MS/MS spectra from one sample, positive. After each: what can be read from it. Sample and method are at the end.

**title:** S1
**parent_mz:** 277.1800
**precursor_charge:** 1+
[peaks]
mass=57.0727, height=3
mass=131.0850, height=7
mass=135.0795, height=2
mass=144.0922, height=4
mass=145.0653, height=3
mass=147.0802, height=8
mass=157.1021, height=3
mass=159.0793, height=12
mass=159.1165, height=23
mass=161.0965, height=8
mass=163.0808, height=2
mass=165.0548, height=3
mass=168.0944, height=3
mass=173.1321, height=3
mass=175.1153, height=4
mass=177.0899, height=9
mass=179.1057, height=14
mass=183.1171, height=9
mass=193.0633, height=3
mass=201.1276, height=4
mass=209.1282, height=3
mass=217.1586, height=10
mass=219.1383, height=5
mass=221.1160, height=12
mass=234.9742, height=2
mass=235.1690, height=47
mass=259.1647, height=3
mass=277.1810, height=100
The ion is C17H25O3+. RT = 62 s.
Chance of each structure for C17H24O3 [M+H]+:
  Scedogiine D, CC(=O)OCC1(C)C2CCC(C)C3=CC(=O)C(C)C3C21: 0.06
  C=C(C)C1CCC2(C)CC(=O)C(OC(C)=O)C(C)=C2C1: 0.04
  CC(=O)OC12CCC(C)C3(CC(=O)C(C)=C3C1)C2(C)C: 0.04
  not listed: 0.86
Annotated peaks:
  131.0850: C10H11+
  145.0653: C10H9O+
  147.0802: C10H11O+
  157.1021: C12H13+
  159.1165: C12H15+
  161.0965: C11H13O+
  165.0548: C9H9O3+
  173.1321: C13H17+
  183.1171: C14H15+ (C3H10O3 lost)
  201.1276: C14H17O+ (C3H8O2 lost)
  217.1586: C15H21O+ (C2H4O2 lost)
  219.1383: C14H19O2+ (C3H6O lost)
  235.1690: C15H23O2+ (C2H2O lost)
  277.1810: precursor

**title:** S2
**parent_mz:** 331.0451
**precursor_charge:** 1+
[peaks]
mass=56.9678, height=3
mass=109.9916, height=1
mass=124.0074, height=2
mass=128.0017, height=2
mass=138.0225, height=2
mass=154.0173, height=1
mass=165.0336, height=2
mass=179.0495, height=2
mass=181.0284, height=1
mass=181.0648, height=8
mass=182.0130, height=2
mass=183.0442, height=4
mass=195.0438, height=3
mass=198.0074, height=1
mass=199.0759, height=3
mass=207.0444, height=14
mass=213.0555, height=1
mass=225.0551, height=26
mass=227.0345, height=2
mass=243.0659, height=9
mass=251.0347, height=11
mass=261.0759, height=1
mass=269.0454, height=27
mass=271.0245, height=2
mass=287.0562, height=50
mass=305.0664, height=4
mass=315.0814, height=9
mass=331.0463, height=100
Precursor ion composition C16H11O8+; no structure assigned. RT = 21 s.
Annotated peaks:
  179.0495: C13H7O+
  181.0648: C13H9O+
  183.0442: C12H7O2+
  195.0438: C13H7O2+
  199.0759: C13H11O2+
  225.0551: C14H9O3+
  243.0659: C14H11O4+ (C2O4 lost)
  269.0454: C15H9O5+ (CH2O3 lost)
  287.0562: C15H11O6+ (CO2 lost)
  331.0463: precursor

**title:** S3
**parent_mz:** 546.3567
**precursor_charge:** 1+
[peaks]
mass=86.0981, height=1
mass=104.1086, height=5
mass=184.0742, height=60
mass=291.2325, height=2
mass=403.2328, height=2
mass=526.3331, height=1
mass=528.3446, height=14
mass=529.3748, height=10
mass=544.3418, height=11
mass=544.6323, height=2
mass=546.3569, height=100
Fragments are those of a lysophosphatidylcholine. Mass fits LPC 20:3, C28H52NO7P, as [M+H]+. The chain is known only by its carbons and double bonds. RT = 91 s.
Annotated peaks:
  184.0742: C5H15NO4P+
  528.3446: C28H51NO6P+ (H2O lost)
  546.3569: precursor

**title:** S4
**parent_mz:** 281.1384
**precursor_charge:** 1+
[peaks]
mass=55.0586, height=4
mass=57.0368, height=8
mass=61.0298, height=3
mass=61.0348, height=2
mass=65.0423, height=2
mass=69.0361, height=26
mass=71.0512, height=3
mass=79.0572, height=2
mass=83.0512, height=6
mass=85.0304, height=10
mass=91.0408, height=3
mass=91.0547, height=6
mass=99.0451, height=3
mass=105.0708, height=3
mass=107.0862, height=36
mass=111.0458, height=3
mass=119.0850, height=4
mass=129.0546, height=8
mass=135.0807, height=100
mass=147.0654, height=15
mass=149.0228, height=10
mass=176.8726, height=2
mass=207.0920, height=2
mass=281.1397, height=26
The ion is C15H21O5+. RT = 37 s.
Chance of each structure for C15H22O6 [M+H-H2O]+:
  Cc1ccc(C2OC(CO)C(O)C(C(O)CO)O2)cc1C: 0.27
  Cc1ccc(C2OCC(O)C(C(O)C(O)CO)O2)cc1C: 0.09
  Cc1ccc(C2OCC(O)C(C(O)C(O)CO)O2)c(C)c1: 0.07
  not listed: 0.57
Annotated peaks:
  91.0547: C7H7+
  107.0862: C8H11+
  129.0546: C6H9O3+
  135.0807: C9H11O+
  147.0654: C6H11O4+
  149.0228: C8H5O3+
  281.1397: precursor

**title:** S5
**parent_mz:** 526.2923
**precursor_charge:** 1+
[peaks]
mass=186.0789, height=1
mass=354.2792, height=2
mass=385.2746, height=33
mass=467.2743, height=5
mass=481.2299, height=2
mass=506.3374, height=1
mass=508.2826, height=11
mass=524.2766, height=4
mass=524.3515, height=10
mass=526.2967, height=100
Fragments are those of a lysophosphatidylethanolamine. Mass fits LPE 22:6, C27H44NO7P, as [M+H]+. RT = 83 s.
Annotated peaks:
  385.2746: C25H37O3+
  508.2826: C27H43NO6P+ (H2O lost)
  526.2967: precursor

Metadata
Species: Mus musculus
Study design: Agouti mouse dams were fed control, Mediterranean or western diets before and during pregnancy and lactation. Plasma lipidomics of offspring at about 10 months of age tests whether prenatal diet changes lipid composition and metabolic risk.
Sample: time: 10.5 months of age; material: plasma; treatment: control diet (maternal); method: QTOF positive mode
Project: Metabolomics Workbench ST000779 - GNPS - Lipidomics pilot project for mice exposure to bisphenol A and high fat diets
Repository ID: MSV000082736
